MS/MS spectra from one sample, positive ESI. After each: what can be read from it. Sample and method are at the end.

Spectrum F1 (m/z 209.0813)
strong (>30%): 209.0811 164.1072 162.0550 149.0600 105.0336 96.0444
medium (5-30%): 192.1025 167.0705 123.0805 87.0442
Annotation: The ion is C11H13O4+. Confidence 0.99. Elutes at 119 s.
Annotated peaks: 87.0442 C4H7O2+ | 105.0336 C7H5O+ | 123.0805 C8H11O+ loss of C3H2O3 | 149.0600 C9H9O2+ loss of C2H4O2 | 167.0705 C9H11O3+ loss of C2H2O | 209.0811 C11H13O4+ (precursor)
Ranked candidates: Genipin, COC(=O)C1=COC(O)C2C(CO)=CCC12 as [M+H-H2O]+ (10%) | Anserinone A, COC1=CC(=O)C(C)=C(CC(C)=O)C1=O as [M+H]+ (4%) | none of these (86%)

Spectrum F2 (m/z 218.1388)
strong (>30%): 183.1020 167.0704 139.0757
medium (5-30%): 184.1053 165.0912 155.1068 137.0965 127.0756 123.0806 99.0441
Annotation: The ion is C10H20NO4+. Confidence 1.00. Elutes at 119 s.
Annotated peaks: 99.0441 C5H7O2+ | 123.0806 C8H11O+ loss of C2H9NO3 | 127.0756 C7H11O2+ loss of C3H9NO2 | 137.0965 C9H13O+ loss of CH7NO3 | 139.0757 C8H11O2+ loss of C2H9NO2 | 155.1068 C9H15O2+ loss of CH5NO2 | 165.0912 C10H13O2+ loss of 2 H2O + NH3 | 183.1020 C10H15O3+ loss of H2O + NH3

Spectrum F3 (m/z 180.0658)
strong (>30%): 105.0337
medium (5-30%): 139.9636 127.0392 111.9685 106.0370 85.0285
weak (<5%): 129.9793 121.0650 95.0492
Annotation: The ion is C9H10NO3+. Confidence 1.00. Elutes at 112 s.
Annotated peaks: 85.0285 C4H5O2+ loss of C5H5NO | 95.0492 C6H7O+ loss of C3H3NO2 | 105.0337 C7H5O+ loss of C2H5NO2 | 121.0650 C8H9O+ loss of CHNO2 | 127.0392 C6H7O3+ loss of C3H3N

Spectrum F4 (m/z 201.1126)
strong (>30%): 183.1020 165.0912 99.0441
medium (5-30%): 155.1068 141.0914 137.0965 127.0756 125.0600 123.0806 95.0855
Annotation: Likely formula C10H16O4 ([M+H]+, ion C10H17O4+). Confidence 0.90. Elutes at 105 s.
Annotated peaks: 95.0855 C7H11+ | 99.0441 C5H7O2+ | 123.0806 C8H11O+ loss of C2H6O3 | 125.0600 C7H9O2+ loss of C3H8O2 | 127.0756 C7H11O2+ loss of C3H6O2 | 137.0965 C9H13O+ loss of CH2O2 + H2O | 141.0914 C8H13O2+ loss of C2H4O2 | 155.1068 C9H15O2+ loss of CH2O2 | 165.0912 C10H13O2+ loss of 2 H2O | 183.1020 C10H15O3+ loss of H2O
Ranked candidates for C10H16O4 [M+H]+: 6,9-dioxo-decanoic acid, CC(=O)CCC(=O)CCCCC(=O)O (31%) | none of these (69%)

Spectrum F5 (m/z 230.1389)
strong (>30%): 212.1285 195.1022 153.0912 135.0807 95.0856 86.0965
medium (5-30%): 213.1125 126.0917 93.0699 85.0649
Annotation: The ion is C11H20NO4+. Confidence 0.95. Elutes at 117 s.
Annotated peaks: 85.0649 C5H9O+ | 86.0965 C5H12N+ | 93.0699 C7H9+ | 95.0856 C7H11+ | 126.0917 C7H12NO+ | 135.0807 C9H11O+ loss of C2H9NO3 | 153.0912 C9H13O2+ loss of C2H7NO2 | 195.1022 C11H15O3+ loss of H2O + NH3 | 212.1285 C11H18NO3+ loss of H2O | 213.1125 C11H17O4+ loss of NH3

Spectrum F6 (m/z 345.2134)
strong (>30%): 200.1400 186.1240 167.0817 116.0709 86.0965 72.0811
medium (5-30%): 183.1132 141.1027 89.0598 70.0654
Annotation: Likely formula C15H28N4O5 ([M+H]+, ion C15H29N4O5+). Confidence 0.93. Elutes at 118 s.
Annotated peaks: 70.0654 C4H8N+ | 72.0811 C4H10N+ | 86.0965 C5H12N+ | 89.0598 C4H9O2+ | 116.0709 C5H10NO2+ | 141.1027 C7H13N2O+ | 167.0817 C8H11N2O2+ | 183.1132 C9H15N2O2+ | 186.1240 C8H16N3O2+ | 200.1400 C9H18N3O2+

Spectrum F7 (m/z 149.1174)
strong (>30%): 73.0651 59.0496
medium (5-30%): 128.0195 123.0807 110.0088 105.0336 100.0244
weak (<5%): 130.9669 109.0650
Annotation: Likely formula C7H16O3 ([M+H]+, ion C7H17O3+). Likely class: Organooxygen compounds. Confidence 0.98. Elutes at 105 s.
Annotated peaks: 59.0496 C3H7O+ loss of C4H10O2 | 73.0651 C4H9O+ loss of C3H8O2

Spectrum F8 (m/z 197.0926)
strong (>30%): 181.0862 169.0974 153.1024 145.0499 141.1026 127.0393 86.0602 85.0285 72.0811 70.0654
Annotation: C9H13N2O3+ fits the precursor and fragments; [M+H]+ of C9H12N2O3. Structure not assigned. Elutes at 98 s.
Annotated peaks: 70.0654 C4H8N+ | 72.0811 C4H10N+ | 85.0285 C4H5O2+ | 86.0602 C4H8NO+ | 127.0393 C6H7O3+ loss of C3H6N2 | 141.1026 C7H13N2O+ loss of C2O2 | 153.1024 C8H13N2O+ loss of CO2 | 169.0974 C8H13N2O2+ loss of CO

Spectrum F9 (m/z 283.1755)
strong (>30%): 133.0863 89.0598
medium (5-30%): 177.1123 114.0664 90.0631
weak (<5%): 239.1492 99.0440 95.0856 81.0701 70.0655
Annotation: [M+H]+ of C12H26O7. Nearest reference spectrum Hexaethylene glycol, OCCOCCOCCOCCOCCOCCO; the fit is partial, so an isomer is as likely. Elutes at 116 s.
Annotated peaks: 89.0598 C4H9O2+ | 133.0863 C6H13O3+ | 177.1123 C8H17O4+ | 239.1492 C10H23O6+ loss of C2H4O

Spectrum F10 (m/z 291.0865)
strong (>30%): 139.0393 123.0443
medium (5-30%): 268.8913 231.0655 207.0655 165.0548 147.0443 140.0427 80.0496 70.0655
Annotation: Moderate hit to epicatechin, Oc1cc(O)c2c(c1)OC(c1ccc(O)c(O)c1)C(O)C2; C15H14O6 as [M+H]+. The formula is firmer than the structure. Ambiguous: 3`,4,4`,5,7-Pentahydroxyflavan (Oc1cc(O)c2c(c1)OC(c1ccc(O)c(O)c1)CC2O) fits too. Elutes at 119 s.
Annotated peaks: 123.0443 C7H7O2+ | 139.0393 C7H7O3+ | 147.0443 C9H7O2+ | 165.0548 C9H9O3+ | 207.0655 C11H11O4+ loss of C4H4O2

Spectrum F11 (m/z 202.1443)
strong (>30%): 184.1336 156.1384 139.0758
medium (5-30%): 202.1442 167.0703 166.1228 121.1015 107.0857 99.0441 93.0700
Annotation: The ion is C10H20NO3+. Confidence 0.98. Elutes at 117 s.
Annotated peaks: 93.0700 C7H9+ | 99.0441 C5H7O2+ | 107.0857 C8H11+ loss of C2H9NO3 | 121.1015 C9H13+ loss of CH7NO3 | 139.0758 C8H11O2+ loss of C2H9NO | 156.1384 C9H18NO+ loss of CH2O2 | 166.1228 C10H16NO+ loss of 2 H2O | 184.1336 C10H18NO2+ loss of H2O | 202.1442 C10H20NO3+ (precursor)

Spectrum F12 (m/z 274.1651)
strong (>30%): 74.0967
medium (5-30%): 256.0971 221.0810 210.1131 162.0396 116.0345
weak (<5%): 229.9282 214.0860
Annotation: The ion is C13H24NO5+. Confidence 0.94. Elutes at 102 s.
Annotated peaks: 74.0967 C4H12N+ | 116.0345 C4H6NO3+ | 162.0396 C5H8NO5+ | 210.1131 C11H16NO3+ loss of C2H8O2

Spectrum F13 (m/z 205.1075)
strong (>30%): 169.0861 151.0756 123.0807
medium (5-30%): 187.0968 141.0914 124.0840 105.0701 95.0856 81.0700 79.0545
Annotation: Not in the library, but it fragments like Hydroxysebacic acid (O=C(O)CCCCCCC(O)CC(=O)O) offset by -14.0157 = -CH2. Ion C9H17O5+, neutral C9H16O5. Treat the relationship as a lead only. Elutes at 101 s.
Annotated peaks: 79.0545 C6H7+ | 81.0700 C6H9+ | 95.0856 C7H11+ | 105.0701 C8H9+ | 123.0807 C8H11O+ loss of CH6O4 | 141.0914 C8H13O2+ loss of CH2O2 + H2O | 151.0756 C9H11O2+ loss of 3 H2O | 169.0861 C9H13O3+ loss of 2 H2O | 187.0968 C9H15O4+ loss of H2O

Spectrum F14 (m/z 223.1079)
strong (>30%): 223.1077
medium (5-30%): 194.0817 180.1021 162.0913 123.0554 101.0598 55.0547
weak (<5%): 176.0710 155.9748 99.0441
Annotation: The ion is C11H15N2O3+. Confidence 0.96. Elutes at 120 s.
Annotated peaks: 55.0547 C4H7+ | 99.0441 C5H7O2+ | 101.0598 C5H9O2+ | 123.0554 C6H7N2O+ | 162.0913 C10H12NO+ loss of CH3NO2 | 176.0710 C10H10NO2+ loss of CH5NO | 180.1021 C10H14NO2+ loss of HNCO | 194.0817 C10H12NO3+ loss of CH3N | 223.1077 C11H15N2O3+ (precursor)

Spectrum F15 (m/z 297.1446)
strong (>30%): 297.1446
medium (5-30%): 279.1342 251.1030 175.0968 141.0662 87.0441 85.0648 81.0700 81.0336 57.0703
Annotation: Ion formula probably C14H21N2O5+. Confidence 0.81. Elutes at 111 s.
Annotated peaks: 57.0703 C4H9+ | 81.0336 C5H5O+ | 81.0700 C6H9+ | 85.0648 C5H9O+ | 87.0441 C4H7O2+ | 141.0662 C6H9N2O2+ | 175.0968 C8H15O4+ | 251.1030 C12H15N2O4+ loss of C2H6O | 279.1342 C14H19N2O4+ loss of H2O | 297.1446 C14H21N2O5+ (precursor)

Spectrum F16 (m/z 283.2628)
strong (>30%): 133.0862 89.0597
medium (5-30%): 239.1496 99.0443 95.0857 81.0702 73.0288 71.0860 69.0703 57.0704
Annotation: The ion is C18H35O2+. Confidence 1.00. Elutes at 104 s.
Annotated peaks: 57.0704 C4H9+ | 69.0703 C5H9+ | 71.0860 C5H11+ | 73.0288 C3H5O2+ | 81.0702 C6H9+ | 95.0857 C7H11+ | 99.0443 C5H7O2+

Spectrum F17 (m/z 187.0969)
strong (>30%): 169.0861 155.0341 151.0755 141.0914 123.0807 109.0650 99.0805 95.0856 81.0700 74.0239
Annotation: The ion is C9H15O4+. Confidence 0.99. Elutes at 114 s.
Annotated peaks: 81.0700 C6H9+ | 95.0856 C7H11+ loss of C2H4O4 | 99.0805 C6H11O+ loss of C3H4O3 | 109.0650 C7H9O+ loss of C2H6O3 | 123.0807 C8H11O+ loss of CH2O2 + H2O | 141.0914 C8H13O2+ loss of CH2O2 | 151.0755 C9H11O2+ loss of 2 H2O | 169.0861 C9H13O3+ loss of H2O

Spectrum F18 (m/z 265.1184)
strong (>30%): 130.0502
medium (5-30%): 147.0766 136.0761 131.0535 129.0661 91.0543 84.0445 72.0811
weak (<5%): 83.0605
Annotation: [M+H]+ of Phenylacetylglutamine (C13H16N2O4); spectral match. NC(=O)CCC(NC(=O)Cc1ccccc1)C(=O)O. Elutes at 125 s.
Annotated peaks: 83.0605 C4H7N2+ | 84.0445 C4H6NO+ | 91.0543 C7H7+ benzyl/tropylium | 129.0661 C5H9N2O2+ | 130.0502 C5H8NO3+ (*C(CCC(N)=O)C(=O)O) | 136.0761 C8H10NO+ (*NC(=O)Cc1ccccc1) | 147.0766 C5H11N2O3+ (*NC(CCC(N)=O)C(=O)O)

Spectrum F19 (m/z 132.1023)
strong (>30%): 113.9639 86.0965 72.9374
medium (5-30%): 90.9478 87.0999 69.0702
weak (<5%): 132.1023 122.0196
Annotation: Likely formula C6H13NO2 ([M+H]+, ion C6H14NO2+). Confidence 0.98. Elutes at 116 s.
Annotated peaks: 69.0702 C5H9+ loss of CH5NO2 | 86.0965 C5H12N+ loss of CH2O2 | 132.1023 C6H14NO2+ (precursor)
Ranked candidates for C6H13NO2 [M+H]+: Leucine, CC(C)CC(N)C(=O)O (22%) | Isoleucine, CCC(C)C(N)C(=O)O (12%) | Norleucine, CCCCC(N)C(=O)O (5%) | none of these (61%)

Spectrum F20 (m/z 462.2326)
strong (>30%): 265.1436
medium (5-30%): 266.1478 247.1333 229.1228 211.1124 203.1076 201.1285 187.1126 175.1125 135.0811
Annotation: Likely formula C21H32O10 ([M+NH4]+, ion C21H36NO10+). Confidence 0.93. Elutes at 107 s.
Annotated peaks: 135.0811 C9H11O+ | 175.1125 C12H15O+ | 187.1126 C13H15O+ | 201.1285 C14H17O+ | 203.1076 C13H15O2+ | 211.1124 C15H15O+ | 229.1228 C15H17O2+ | 247.1333 C15H19O3+ | 265.1436 C15H21O4+
Ranked candidates for C21H32O10 [M+NH4]+: dihydrophaseic acid 4-O-glucoside, CC(C=CC1(O)C2(C)COC1(C)CC(OC1OC(CO)C(O)C(O)C1O)C2)=CC(=O)O (26%) | CC1C2(OC3OC(CO)C(O)C(O)C3O)CC34CC(=O)OC3(CC(O)C4C)C1(C)CO2 (5%) | none of these (69%)

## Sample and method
Source: Homo sapiens
MS platform: Q Exactive
Study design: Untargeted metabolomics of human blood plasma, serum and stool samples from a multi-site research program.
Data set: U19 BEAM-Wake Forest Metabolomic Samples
Keywords: Serum, Plasma, Fecal
